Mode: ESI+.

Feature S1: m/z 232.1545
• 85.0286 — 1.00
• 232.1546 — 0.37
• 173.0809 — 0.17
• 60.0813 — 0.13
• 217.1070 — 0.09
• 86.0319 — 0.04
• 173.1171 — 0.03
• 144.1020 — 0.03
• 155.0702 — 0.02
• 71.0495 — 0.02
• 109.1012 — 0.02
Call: [M]+ of CAR 4:0, C11H22NO4; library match, given at the level the spectrum supports. The spectrum gives chain length, not branching or attachment site. Belongs to acylcarnitine. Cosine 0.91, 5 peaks. RT = 0.4 min

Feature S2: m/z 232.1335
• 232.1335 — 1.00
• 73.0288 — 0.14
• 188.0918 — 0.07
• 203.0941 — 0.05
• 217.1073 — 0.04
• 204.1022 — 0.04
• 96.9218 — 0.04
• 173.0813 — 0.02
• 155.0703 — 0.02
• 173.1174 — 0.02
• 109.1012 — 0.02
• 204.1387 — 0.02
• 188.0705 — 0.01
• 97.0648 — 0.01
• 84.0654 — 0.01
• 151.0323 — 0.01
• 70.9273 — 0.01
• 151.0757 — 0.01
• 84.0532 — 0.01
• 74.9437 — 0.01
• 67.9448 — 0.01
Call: 7-Diethylamino-4-methylcoumarin, CCN(CC)c1ccc2c(C)cc(=O)oc2c1; C14H17NO2, [M+H]+. No standard was run. Class: Coumarins and derivatives. Estimated probability 0.90. RT = 4.5 min.
Ranked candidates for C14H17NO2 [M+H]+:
7-Diethylamino-4-methylcoumarin, CCN(CC)c1ccc2c(C)cc(=O)oc2c1, p=0.90
not listed, p=0.10

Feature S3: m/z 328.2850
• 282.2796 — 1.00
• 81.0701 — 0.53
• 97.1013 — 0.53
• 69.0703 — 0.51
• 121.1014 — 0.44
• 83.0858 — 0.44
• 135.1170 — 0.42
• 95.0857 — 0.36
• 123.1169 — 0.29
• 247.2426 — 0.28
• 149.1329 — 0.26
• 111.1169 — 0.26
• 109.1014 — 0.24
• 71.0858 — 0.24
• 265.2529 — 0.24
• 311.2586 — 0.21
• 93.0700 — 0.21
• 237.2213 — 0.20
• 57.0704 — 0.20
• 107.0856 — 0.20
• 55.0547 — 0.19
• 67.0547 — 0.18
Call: Ion C19H38NO3+, likely [M+H]+ of C19H37NO3; structure open. Estimated probability 0.88. RT = 5.9 min

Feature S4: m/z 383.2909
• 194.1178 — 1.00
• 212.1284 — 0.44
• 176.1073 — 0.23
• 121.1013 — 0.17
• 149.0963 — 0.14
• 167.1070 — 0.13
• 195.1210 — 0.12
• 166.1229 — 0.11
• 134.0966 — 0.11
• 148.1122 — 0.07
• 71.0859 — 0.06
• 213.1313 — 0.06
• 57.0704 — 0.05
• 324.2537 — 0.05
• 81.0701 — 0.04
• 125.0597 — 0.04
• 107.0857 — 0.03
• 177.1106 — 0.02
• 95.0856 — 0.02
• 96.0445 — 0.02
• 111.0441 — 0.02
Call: Level 3: related to the [M+NH4]+ ion of a known compound, CC(=O)OCCc1ccc(OCC(O)CNC(C)(C)C)cc1, with +C4H8 (+56.0626 Da). Ion C21H39N2O4+, neutral C21H35NO4. The formula is firmer than the structure. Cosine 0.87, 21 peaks. RT = 6.1 min

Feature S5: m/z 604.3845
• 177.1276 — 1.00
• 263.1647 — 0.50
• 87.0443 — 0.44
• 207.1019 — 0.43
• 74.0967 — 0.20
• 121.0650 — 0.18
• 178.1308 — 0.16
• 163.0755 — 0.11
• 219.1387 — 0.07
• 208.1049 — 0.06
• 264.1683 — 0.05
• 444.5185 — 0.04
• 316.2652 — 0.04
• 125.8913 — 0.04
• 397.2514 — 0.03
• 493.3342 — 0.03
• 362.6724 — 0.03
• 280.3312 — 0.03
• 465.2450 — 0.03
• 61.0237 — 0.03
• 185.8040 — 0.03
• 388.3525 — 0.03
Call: The ion is C34H54NO8+. Class: Benzene and substituted derivatives. Estimated probability 0.98. RT = 7.9 min

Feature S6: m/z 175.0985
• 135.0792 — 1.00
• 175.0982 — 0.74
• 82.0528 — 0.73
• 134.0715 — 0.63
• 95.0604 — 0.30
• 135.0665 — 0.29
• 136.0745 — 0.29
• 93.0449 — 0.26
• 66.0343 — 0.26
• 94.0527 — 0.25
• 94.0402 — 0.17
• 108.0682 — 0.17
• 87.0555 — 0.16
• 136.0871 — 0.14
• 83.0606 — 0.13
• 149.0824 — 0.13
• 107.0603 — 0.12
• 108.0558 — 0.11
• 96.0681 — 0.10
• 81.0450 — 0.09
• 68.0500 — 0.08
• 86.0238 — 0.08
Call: The ion is C9H11N4+. Estimated probability 1.00. RT = 7.9 min

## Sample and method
Source: Homo sapiens
Mass spectrometer: Q Exactive
Material: human milk
